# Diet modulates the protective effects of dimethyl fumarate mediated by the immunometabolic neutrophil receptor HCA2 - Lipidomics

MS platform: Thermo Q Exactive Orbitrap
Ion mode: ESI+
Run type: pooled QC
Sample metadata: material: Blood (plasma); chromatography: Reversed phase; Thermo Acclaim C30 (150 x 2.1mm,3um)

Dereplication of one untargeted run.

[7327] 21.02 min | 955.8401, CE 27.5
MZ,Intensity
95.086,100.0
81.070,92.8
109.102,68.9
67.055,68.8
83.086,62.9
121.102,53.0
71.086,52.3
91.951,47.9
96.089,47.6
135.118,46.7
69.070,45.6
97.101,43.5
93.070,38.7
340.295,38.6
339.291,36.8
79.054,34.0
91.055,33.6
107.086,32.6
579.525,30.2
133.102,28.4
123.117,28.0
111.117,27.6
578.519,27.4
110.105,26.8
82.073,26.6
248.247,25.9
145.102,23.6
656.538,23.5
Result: Ion formula C60H111N2O6+; adduct and structure open. This ion alone may not settle the call.
Fragment ions: 656.538 = C42H72O5+•; 579.525 = C39H67N2O+; 339.291 = C21H39O3+; 145.102 = C11H13+; 135.118 = C10H15+; 133.102 = C10H13+; 123.117 = C9H15+; 121.102 = C9H13+; 111.117 = C8H15+; 109.102 = C8H13+; 107.086 = C8H11+; 97.101 = C7H13+; 95.086 = C7H11+; 93.070 = C7H9+; 91.055 = C7H7+; 83.086 = C6H11+; 81.070 = C6H9+; 79.054 = C6H7+; 71.086 = C5H11+; 69.070 = C5H9+; 67.055 = C5H7+

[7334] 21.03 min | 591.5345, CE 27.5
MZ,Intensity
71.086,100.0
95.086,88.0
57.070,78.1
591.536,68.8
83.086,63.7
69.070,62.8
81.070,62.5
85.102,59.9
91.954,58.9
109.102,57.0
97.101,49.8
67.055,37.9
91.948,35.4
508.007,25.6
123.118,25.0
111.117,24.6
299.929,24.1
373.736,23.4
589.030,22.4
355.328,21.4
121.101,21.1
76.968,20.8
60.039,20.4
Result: C38H71O4+; most likely C38H72O5 as [M+H-H2O]+. No structure assigned.
Fragment ions: 591.536 = C38H71O4+ precursor; 123.118 = C9H15+; 121.101 = C9H13+; 111.117 = C8H15+; 109.102 = C8H13+; 97.101 = C7H13+; 95.086 = C7H11+; 85.102 = C6H13+; 83.086 = C6H11+; 81.070 = C6H9+; 71.086 = C5H11+; 69.070 = C5H9+; 67.055 = C5H7+; 57.070 = C4H9+

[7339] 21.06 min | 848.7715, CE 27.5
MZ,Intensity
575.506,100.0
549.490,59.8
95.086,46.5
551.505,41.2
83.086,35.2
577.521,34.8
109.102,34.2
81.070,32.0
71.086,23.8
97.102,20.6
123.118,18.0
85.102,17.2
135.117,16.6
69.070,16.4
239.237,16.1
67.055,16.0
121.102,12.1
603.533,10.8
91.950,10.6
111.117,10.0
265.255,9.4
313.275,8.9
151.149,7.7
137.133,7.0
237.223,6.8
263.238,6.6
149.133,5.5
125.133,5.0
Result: [M+NH4]+ of TG 50:2, C53H98O6 (rule-based lipid annotation).
Fragment ions: 577.521 = C37H69O4+; 575.506 = C37H67O4+; 551.505 = C35H67O4+; 549.490 = C35H65O4+; 313.275 = C19H37O3+; 265.255 = C18H33O+; 263.238 = C18H31O+; 239.237 = C16H31O+; 237.223 = C16H29O+; 151.149 = C11H19+; 149.133 = C11H17+; 137.133 = C10H17+; 135.117 = C10H15+; 125.133 = C9H17+; 123.118 = C9H15+; 121.102 = C9H13+; 111.117 = C8H15+; 109.102 = C8H13+; 97.102 = C7H13+; 95.086 = C7H11+; 85.102 = C6H13+; 83.086 = C6H11+; 81.070 = C6H9+; 71.086 = C5H11+; 69.070 = C5H9+; 67.055 = C5H7+

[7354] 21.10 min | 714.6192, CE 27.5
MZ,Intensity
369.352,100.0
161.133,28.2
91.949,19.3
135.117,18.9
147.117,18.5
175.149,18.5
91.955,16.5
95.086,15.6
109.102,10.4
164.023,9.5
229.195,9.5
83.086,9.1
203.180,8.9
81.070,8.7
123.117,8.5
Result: [M+NH4]+ of CE 22:6, C49H76O2 (rule-based lipid annotation).
Fragment ions: 369.352 = C27H45+; 229.195 = C17H25+; 203.180 = C15H23+; 175.149 = C13H19+; 161.133 = C12H17+; 147.117 = C11H15+; 135.117 = C10H15+; 123.117 = C9H15+; 109.102 = C8H13+; 95.086 = C7H11+; 83.086 = C6H11+; 81.070 = C6H9+

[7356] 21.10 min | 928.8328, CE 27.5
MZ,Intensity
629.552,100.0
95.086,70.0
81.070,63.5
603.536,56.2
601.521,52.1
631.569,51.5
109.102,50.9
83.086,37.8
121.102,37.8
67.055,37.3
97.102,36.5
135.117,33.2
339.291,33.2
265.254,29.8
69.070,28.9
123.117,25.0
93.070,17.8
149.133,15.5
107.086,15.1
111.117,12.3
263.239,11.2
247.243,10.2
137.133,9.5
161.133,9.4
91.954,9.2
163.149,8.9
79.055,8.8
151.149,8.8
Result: [M+NH4]+ of TG 56:4, C59H106O6 (rule-based lipid annotation).
Fragment ions: 631.569 = C41H75O4+; 629.552 = C41H73O4+; 603.536 = C39H71O4+; 601.521 = C39H69O4+; 339.291 = C21H39O3+; 265.254 = C18H33O+; 263.239 = C18H31O+; 247.243 = C18H31+; 163.149 = C12H19+; 161.133 = C12H17+; 151.149 = C11H19+; 149.133 = C11H17+; 137.133 = C10H17+; 135.117 = C10H15+; 123.117 = C9H15+; 121.102 = C9H13+; 111.117 = C8H15+; 109.102 = C8H13+; 107.086 = C8H11+; 97.102 = C7H13+; 95.086 = C7H11+; 93.070 = C7H9+; 83.086 = C6H11+; 81.070 = C6H9+; 79.055 = C6H7+; 69.070 = C5H9+; 67.055 = C5H7+

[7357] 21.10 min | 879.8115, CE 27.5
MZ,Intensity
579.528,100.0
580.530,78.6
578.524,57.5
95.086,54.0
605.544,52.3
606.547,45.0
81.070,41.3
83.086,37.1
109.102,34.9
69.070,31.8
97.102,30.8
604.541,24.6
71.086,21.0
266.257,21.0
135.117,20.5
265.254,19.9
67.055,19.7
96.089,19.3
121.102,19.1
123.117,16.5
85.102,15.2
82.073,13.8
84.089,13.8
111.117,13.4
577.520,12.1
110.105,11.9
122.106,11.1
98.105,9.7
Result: Ion formula C54H107N2O6+; adduct and structure open. This ion alone may not settle the call.
Fragment ions: 606.547 = C38H72NO4+; 605.544 = C34H73N2O6+; 580.530 = C36H70NO4+; 265.254 = C18H33O+; 135.117 = C10H15+; 123.117 = C9H15+; 121.102 = C9H13+; 111.117 = C8H15+; 109.102 = C8H13+; 97.102 = C7H13+; 95.086 = C7H11+; 85.102 = C6H13+; 83.086 = C6H11+; 81.070 = C6H9+; 71.086 = C5H11+; 69.070 = C5H9+; 67.055 = C5H7+

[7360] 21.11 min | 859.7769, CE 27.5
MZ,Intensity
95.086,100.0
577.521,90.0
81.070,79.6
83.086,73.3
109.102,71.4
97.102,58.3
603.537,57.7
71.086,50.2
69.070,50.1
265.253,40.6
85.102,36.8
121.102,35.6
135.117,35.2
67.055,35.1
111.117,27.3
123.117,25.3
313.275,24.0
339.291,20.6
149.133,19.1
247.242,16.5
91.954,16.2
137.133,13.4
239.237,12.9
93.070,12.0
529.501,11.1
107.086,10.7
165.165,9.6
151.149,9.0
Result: C55H103O6+; most likely C55H102O6 as [M+H]+. No structure assigned. Likely class: Glycerolipids.
Fragment ions: 603.537 = C39H71O4+; 577.521 = C37H69O4+; 529.501 = C36H65O2+; 339.291 = C21H39O3+; 313.275 = C19H37O3+; 265.253 = C18H33O+; 247.242 = C18H31+; 239.237 = C16H31O+; 165.165 = C12H21+; 151.149 = C11H19+; 149.133 = C11H17+; 137.133 = C10H17+; 135.117 = C10H15+; 123.117 = C9H15+; 121.102 = C9H13+; 111.117 = C8H15+; 109.102 = C8H13+; 107.086 = C8H11+; 97.102 = C7H13+; 95.086 = C7H11+; 93.070 = C7H9+; 85.102 = C6H13+; 83.086 = C6H11+; 81.070 = C6H9+; 71.086 = C5H11+; 69.070 = C5H9+; 67.055 = C5H7+

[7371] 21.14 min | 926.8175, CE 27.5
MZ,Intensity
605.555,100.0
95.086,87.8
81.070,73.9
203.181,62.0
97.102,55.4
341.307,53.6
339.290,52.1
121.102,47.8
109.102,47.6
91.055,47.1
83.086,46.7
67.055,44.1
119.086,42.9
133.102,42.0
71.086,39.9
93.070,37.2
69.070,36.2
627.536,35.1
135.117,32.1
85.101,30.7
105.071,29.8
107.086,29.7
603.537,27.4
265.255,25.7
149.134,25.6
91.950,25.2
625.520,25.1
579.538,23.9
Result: Lipid: TG 56:5 (C59H104O6, [M+NH4]+). Only the total of carbons and double bonds is known.
Fragment ions: 627.536 = C41H71O4+; 625.520 = C41H69O4+; 605.555 = C39H73O4+; 603.537 = C39H71O4+; 579.538 = C37H71O4+; 341.307 = C21H41O3+; 339.290 = C21H39O3+; 265.255 = C18H33O+; 203.181 = C15H23+; 149.134 = C11H17+; 135.117 = C10H15+; 133.102 = C10H13+; 121.102 = C9H13+; 119.086 = C9H11+; 109.102 = C8H13+; 107.086 = C8H11+; 105.071 = C8H9+; 97.102 = C7H13+; 95.086 = C7H11+; 93.070 = C7H9+; 91.055 = C7H7+; 85.101 = C6H13+; 83.086 = C6H11+; 81.070 = C6H9+; 71.086 = C5H11+; 69.070 = C5H9+; 67.055 = C5H7+

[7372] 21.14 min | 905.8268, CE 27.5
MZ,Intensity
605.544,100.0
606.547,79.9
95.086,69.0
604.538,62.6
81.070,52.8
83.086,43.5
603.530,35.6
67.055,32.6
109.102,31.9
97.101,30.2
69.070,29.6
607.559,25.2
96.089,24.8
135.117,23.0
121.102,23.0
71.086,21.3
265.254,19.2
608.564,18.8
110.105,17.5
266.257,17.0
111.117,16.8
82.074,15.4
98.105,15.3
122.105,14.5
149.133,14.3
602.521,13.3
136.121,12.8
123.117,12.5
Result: Ion formula C56H109N2O6+; adduct and structure open. This ion alone may not settle the call.
Fragment ions: 608.564 = C38H74NO4+; 606.547 = C38H72NO4+; 605.544 = C38H71NO4+•; 603.530 = C34H71N2O6+; 265.254 = C18H33O+; 149.133 = C11H17+; 135.117 = C10H15+; 123.117 = C9H15+; 121.102 = C9H13+; 111.117 = C8H15+; 109.102 = C8H13+; 97.101 = C7H13+; 95.086 = C7H11+; 83.086 = C6H11+; 81.070 = C6H9+; 71.086 = C5H11+; 69.070 = C5H9+; 67.055 = C5H7+

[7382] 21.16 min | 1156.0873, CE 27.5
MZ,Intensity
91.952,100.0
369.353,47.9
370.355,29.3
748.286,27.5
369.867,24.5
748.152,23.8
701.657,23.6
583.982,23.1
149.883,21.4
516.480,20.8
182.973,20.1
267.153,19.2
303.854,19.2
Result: No annotation.

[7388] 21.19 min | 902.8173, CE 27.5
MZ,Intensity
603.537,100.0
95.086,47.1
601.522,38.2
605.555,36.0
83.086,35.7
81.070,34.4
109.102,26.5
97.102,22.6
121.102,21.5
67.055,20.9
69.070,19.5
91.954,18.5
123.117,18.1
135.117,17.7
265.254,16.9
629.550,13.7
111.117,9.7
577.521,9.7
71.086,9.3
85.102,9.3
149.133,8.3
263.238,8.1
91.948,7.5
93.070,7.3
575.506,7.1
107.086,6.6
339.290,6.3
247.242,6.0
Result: [M+NH4]+ of TG 54:3, C57H104O6 (rule-based lipid annotation).
Fragment ions: 629.550 = C41H73O4+; 605.555 = C39H73O4+; 603.537 = C39H71O4+; 601.522 = C39H69O4+; 577.521 = C37H69O4+; 575.506 = C37H67O4+; 339.290 = C21H39O3+; 265.254 = C18H33O+; 263.238 = C18H31O+; 247.242 = C18H31+; 149.133 = C11H17+; 135.117 = C10H15+; 123.117 = C9H15+; 121.102 = C9H13+; 111.117 = C8H15+; 109.102 = C8H13+; 107.086 = C8H11+; 97.102 = C7H13+; 95.086 = C7H11+; 93.070 = C7H9+; 85.102 = C6H13+; 83.086 = C6H11+; 81.070 = C6H9+; 71.086 = C5H11+; 69.070 = C5H9+; 67.055 = C5H7+

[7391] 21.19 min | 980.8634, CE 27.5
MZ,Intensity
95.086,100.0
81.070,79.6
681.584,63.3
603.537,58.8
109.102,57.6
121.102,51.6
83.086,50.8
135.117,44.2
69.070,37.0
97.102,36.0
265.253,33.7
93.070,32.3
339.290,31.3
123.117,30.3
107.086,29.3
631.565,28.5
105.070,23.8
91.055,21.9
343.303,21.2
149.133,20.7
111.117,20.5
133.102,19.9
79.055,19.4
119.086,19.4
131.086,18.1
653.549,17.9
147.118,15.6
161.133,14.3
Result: [M+NH4]+ of TG 60:6, C63H110O6 (rule-based lipid annotation). Only the total of carbons and double bonds is known.
Fragment ions: 681.584 = C45H77O4+; 653.549 = C43H73O4+; 631.565 = C41H75O4+; 603.537 = C39H71O4+; 343.303 = C24H39O+; 339.290 = C21H39O3+; 265.253 = C18H33O+; 161.133 = C12H17+; 149.133 = C11H17+; 147.118 = C11H15+; 135.117 = C10H15+; 133.102 = C10H13+; 131.086 = C10H11+; 123.117 = C9H15+; 121.102 = C9H13+; 119.086 = C9H11+; 111.117 = C8H15+; 109.102 = C8H13+; 107.086 = C8H11+; 105.070 = C8H9+; 97.102 = C7H13+; 95.086 = C7H11+; 93.070 = C7H9+; 91.055 = C7H7+; 83.086 = C6H11+; 81.070 = C6H9+; 79.055 = C6H7+; 69.070 = C5H9+

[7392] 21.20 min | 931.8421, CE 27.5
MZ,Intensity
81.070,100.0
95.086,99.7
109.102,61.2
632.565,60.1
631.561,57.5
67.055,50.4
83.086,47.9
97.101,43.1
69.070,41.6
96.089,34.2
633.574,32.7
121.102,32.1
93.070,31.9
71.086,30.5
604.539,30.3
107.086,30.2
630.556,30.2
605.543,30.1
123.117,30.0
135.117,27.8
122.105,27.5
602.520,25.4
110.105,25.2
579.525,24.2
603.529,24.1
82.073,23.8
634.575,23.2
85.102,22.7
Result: Ion formula C58H111N2O6+; adduct and structure open. This ion alone may not settle the call.
Fragment ions: 634.575 = C40H76NO4+; 633.574 = C40H75NO4+•; 632.565 = C40H74NO4+; 631.561 = C36H75N2O6+; 605.543 = C38H71NO4+•; 603.529 = C34H71N2O6+; 602.520 = C38H68NO4+; 135.117 = C10H15+; 123.117 = C9H15+; 121.102 = C9H13+; 109.102 = C8H13+; 107.086 = C8H11+; 97.101 = C7H13+; 95.086 = C7H11+; 93.070 = C7H9+; 85.102 = C6H13+; 83.086 = C6H11+; 81.070 = C6H9+; 71.086 = C5H11+; 69.070 = C5H9+; 67.055 = C5H7+

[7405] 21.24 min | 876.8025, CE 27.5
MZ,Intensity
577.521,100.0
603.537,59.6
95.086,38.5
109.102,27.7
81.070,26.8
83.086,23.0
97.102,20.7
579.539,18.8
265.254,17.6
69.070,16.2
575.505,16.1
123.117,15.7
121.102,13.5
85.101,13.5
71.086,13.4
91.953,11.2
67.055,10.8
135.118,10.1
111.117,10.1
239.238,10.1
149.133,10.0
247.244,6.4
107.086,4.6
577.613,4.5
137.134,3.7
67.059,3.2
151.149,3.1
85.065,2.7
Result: [M+NH4]+ of TG 52:2, C55H102O6 (rule-based lipid annotation).
Fragment ions: 603.537 = C39H71O4+; 579.539 = C37H71O4+; 577.521 = C37H69O4+; 575.505 = C37H67O4+; 265.254 = C18H33O+; 247.244 = C18H31+; 239.238 = C16H31O+; 149.133 = C11H17+; 135.118 = C10H15+; 123.117 = C9H15+; 121.102 = C9H13+; 111.117 = C8H15+; 109.102 = C8H13+; 107.086 = C8H11+; 97.102 = C7H13+; 95.086 = C7H11+; 85.101 = C6H13+; 83.086 = C6H11+; 81.070 = C6H9+; 71.086 = C5H11+; 69.070 = C5H9+; 67.055 = C5H7+

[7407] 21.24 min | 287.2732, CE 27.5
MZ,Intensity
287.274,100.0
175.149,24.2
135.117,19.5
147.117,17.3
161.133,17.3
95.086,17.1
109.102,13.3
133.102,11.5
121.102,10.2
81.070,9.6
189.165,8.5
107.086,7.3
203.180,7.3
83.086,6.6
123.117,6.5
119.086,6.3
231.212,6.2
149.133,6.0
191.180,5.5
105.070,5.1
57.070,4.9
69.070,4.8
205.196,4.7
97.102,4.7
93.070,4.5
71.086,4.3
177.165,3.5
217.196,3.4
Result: Ion formula C21H35+; adduct and structure open.
Fragment ions: 287.274 = C21H35+ precursor; 231.212 = C17H27+ loss of C4H8; 217.196 = C16H25+ loss of C5H10; 205.196 = C15H25+ loss of C6H10; 203.180 = C15H23+ loss of C6H12; 191.180 = C14H23+ loss of C7H12; 189.165 = C14H21+ loss of C7H14; 177.165 = C13H21+; 175.149 = C13H19+; 161.133 = C12H17+; 149.133 = C11H17+; 147.117 = C11H15+; 135.117 = C10H15+; 133.102 = C10H13+; 123.117 = C9H15+; 121.102 = C9H13+; 119.086 = C9H11+; 109.102 = C8H13+; 107.086 = C8H11+; 105.070 = C8H9+; 97.102 = C7H13+; 95.086 = C7H11+; 93.070 = C7H9+; 83.086 = C6H11+; 81.070 = C6H9+; 71.086 = C5H11+; 69.070 = C5H9+; 57.070 = C4H9+

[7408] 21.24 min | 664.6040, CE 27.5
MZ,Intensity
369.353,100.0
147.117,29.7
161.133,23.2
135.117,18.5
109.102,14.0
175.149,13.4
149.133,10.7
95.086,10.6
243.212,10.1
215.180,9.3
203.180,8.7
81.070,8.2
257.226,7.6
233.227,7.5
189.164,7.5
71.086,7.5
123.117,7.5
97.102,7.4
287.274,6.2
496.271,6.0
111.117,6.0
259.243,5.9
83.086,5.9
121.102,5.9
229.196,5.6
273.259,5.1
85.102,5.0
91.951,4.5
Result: Fragments are those of a cholesteryl ester. Mass fits CE 18:3, C45H74O2, as [M+NH4]+.
Fragment ions: 369.353 = C27H45+; 287.274 = C21H35+; 273.259 = C20H33+; 259.243 = C19H31+; 257.226 = C19H29+; 243.212 = C18H27+; 233.227 = C17H29+; 229.196 = C17H25+; 215.180 = C16H23+; 203.180 = C15H23+; 189.164 = C14H21+; 175.149 = C13H19+; 161.133 = C12H17+; 149.133 = C11H17+; 147.117 = C11H15+; 135.117 = C10H15+; 123.117 = C9H15+; 121.102 = C9H13+; 111.117 = C8H15+; 109.102 = C8H13+; 97.102 = C7H13+; 95.086 = C7H11+; 85.102 = C6H13+; 83.086 = C6H11+; 81.070 = C6H9+; 71.086 = C5H11+

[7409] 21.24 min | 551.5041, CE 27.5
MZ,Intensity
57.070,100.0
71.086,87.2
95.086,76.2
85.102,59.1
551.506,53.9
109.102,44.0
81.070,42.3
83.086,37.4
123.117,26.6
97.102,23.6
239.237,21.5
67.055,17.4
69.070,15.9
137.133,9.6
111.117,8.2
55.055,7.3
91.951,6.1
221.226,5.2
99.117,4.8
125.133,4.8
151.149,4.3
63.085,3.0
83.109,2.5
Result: Ion formula C35H67O4+; adduct and structure open. Likely class: Glycerolipids.
Fragment ions: 551.506 = C35H67O4+ precursor; 239.237 = C16H31O+; 221.226 = C16H29+; 151.149 = C11H19+; 137.133 = C10H17+; 125.133 = C9H17+; 123.117 = C9H15+; 111.117 = C8H15+; 109.102 = C8H13+; 99.117 = C7H15+; 97.102 = C7H13+; 95.086 = C7H11+; 85.102 = C6H13+; 83.086 = C6H11+; 81.070 = C6H9+; 71.086 = C5H11+; 69.070 = C5H9+; 67.055 = C5H7+; 57.070 = C4H9+; 55.055 = C4H7+

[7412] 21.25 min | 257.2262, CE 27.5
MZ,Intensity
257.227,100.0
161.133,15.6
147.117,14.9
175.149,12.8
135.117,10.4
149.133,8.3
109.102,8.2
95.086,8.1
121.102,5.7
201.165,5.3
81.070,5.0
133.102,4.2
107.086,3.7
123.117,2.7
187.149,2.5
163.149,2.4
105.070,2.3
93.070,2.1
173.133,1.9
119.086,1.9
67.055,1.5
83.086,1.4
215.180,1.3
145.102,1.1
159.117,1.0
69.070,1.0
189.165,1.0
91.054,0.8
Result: Ion formula C19H29+; adduct and structure open. Likely class: Steroids and steroid derivatives.
Chance of each structure: 17% Androstane-3,17-diol, CC12CCC3C(CCC4CC(O)CCC43C)C1CCC2O as [M+H-2H2O]+; 9% CC12CCCC1C1CC=C3CC(O)CCC3(C)C1CC2 as [M+H-H2O]+; 9% CC12CCCC=C1CCC1C2CCC2(C)C(O)CCC12 as [M+H-H2O]+; 65% none of these
Fragment ions: 257.227 = C19H29+ precursor; 215.180 = C16H23+ loss of C3H6; 201.165 = C15H21+ loss of C4H8; 189.165 = C14H21+ loss of C5H8; 187.149 = C14H19+ loss of C5H10; 175.149 = C13H19+ loss of C6H10; 173.133 = C13H17+ loss of C6H12; 163.149 = C12H19+ loss of C7H10; 161.133 = C12H17+ loss of C7H12; 159.117 = C12H15+ loss of C7H14; 149.133 = C11H17+; 147.117 = C11H15+; 145.102 = C11H13+; 135.117 = C10H15+; 133.102 = C10H13+; 123.117 = C9H15+; 121.102 = C9H13+; 119.086 = C9H11+; 109.102 = C8H13+; 107.086 = C8H11+; 105.070 = C8H9+; 95.086 = C7H11+; 93.070 = C7H9+; 91.054 = C7H7+; 83.086 = C6H11+; 81.070 = C6H9+; 69.070 = C5H9+; 67.055 = C5H7+

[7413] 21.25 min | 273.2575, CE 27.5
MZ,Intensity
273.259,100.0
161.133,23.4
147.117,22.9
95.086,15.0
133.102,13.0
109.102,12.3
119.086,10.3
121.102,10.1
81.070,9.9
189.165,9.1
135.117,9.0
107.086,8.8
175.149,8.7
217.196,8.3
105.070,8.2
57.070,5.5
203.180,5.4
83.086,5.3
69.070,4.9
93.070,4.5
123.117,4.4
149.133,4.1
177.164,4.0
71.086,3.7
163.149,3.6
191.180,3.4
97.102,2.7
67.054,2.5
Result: Ion formula C20H33+; adduct and structure open.
Fragment ions: 273.259 = C20H33+ precursor; 217.196 = C16H25+ loss of C4H8; 203.180 = C15H23+ loss of C5H10; 191.180 = C14H23+ loss of C6H10; 189.165 = C14H21+ loss of C6H12; 177.164 = C13H21+ loss of C7H12; 175.149 = C13H19+ loss of C7H14; 163.149 = C12H19+; 161.133 = C12H17+; 149.133 = C11H17+; 147.117 = C11H15+; 135.117 = C10H15+; 133.102 = C10H13+; 123.117 = C9H15+; 121.102 = C9H13+; 119.086 = C9H11+; 109.102 = C8H13+; 107.086 = C8H11+; 105.070 = C8H9+; 97.102 = C7H13+; 95.086 = C7H11+; 93.070 = C7H9+; 83.086 = C6H11+; 81.070 = C6H9+; 71.086 = C5H11+; 69.070 = C5H9+; 67.054 = C5H7+; 57.070 = C4H9+

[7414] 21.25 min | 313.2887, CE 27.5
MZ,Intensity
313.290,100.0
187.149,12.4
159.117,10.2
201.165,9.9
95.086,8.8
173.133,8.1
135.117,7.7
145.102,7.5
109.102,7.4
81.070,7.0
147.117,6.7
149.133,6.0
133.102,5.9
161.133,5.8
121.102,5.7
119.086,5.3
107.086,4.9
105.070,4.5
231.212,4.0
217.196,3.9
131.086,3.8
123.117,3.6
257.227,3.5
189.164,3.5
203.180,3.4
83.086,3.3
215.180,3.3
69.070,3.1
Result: Ion formula C23H37+; adduct and structure open.
Fragment ions: 313.290 = C23H37+ precursor; 257.227 = C19H29+ loss of C4H8; 231.212 = C17H27+ loss of C6H10; 217.196 = C16H25+ loss of C7H12; 215.180 = C16H23+ loss of C7H14; 203.180 = C15H23+; 201.165 = C15H21+; 189.164 = C14H21+; 187.149 = C14H19+; 173.133 = C13H17+; 161.133 = C12H17+; 159.117 = C12H15+; 149.133 = C11H17+; 147.117 = C11H15+; 145.102 = C11H13+; 135.117 = C10H15+; 133.102 = C10H13+; 131.086 = C10H11+; 123.117 = C9H15+; 121.102 = C9H13+; 119.086 = C9H11+; 109.102 = C8H13+; 107.086 = C8H11+; 105.070 = C8H9+; 95.086 = C7H11+; 83.086 = C6H11+; 81.070 = C6H9+; 69.070 = C5H9+

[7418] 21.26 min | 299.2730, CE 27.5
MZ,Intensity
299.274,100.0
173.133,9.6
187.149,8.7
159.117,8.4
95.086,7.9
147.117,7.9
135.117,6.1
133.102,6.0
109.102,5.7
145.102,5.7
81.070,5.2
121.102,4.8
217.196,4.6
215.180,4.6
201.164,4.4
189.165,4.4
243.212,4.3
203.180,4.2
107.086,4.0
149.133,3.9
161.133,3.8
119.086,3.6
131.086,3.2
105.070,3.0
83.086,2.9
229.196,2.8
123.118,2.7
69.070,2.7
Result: Ion formula C22H35+; adduct and structure open.
Fragment ions: 299.274 = C22H35+ precursor; 243.212 = C18H27+ loss of C4H8; 229.196 = C17H25+ loss of C5H10; 217.196 = C16H25+ loss of C6H10; 215.180 = C16H23+ loss of C6H12; 203.180 = C15H23+ loss of C7H12; 201.164 = C15H21+ loss of C7H14; 189.165 = C14H21+; 187.149 = C14H19+; 173.133 = C13H17+; 161.133 = C12H17+; 159.117 = C12H15+; 149.133 = C11H17+; 147.117 = C11H15+; 145.102 = C11H13+; 135.117 = C10H15+; 133.102 = C10H13+; 131.086 = C10H11+; 123.118 = C9H15+; 121.102 = C9H13+; 119.086 = C9H11+; 109.102 = C8H13+; 107.086 = C8H11+; 105.070 = C8H9+; 95.086 = C7H11+; 83.086 = C6H11+; 81.070 = C6H9+; 69.070 = C5H9+

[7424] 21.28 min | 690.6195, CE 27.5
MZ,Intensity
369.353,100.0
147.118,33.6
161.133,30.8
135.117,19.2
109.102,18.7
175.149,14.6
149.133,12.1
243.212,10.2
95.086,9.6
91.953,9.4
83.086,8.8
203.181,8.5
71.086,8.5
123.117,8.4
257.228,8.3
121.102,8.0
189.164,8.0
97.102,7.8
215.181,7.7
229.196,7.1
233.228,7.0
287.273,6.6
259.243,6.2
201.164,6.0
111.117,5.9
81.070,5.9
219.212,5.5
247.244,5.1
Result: CE 20:4, C47H76O2, [M+NH4]+; cholesteryl ester by its class-specific fragments.
Fragment ions: 369.353 = C27H45+; 287.273 = C21H35+; 259.243 = C19H31+; 257.228 = C19H29+; 247.244 = C18H31+; 243.212 = C18H27+; 233.228 = C17H29+; 229.196 = C17H25+; 219.212 = C16H27+; 215.181 = C16H23+; 203.181 = C15H23+; 201.164 = C15H21+; 189.164 = C14H21+; 175.149 = C13H19+; 161.133 = C12H17+; 149.133 = C11H17+; 147.118 = C11H15+; 135.117 = C10H15+; 123.117 = C9H15+; 121.102 = C9H13+; 111.117 = C8H15+; 109.102 = C8H13+; 97.102 = C7H13+; 95.086 = C7H11+; 83.086 = C6H11+; 81.070 = C6H9+; 71.086 = C5H11+
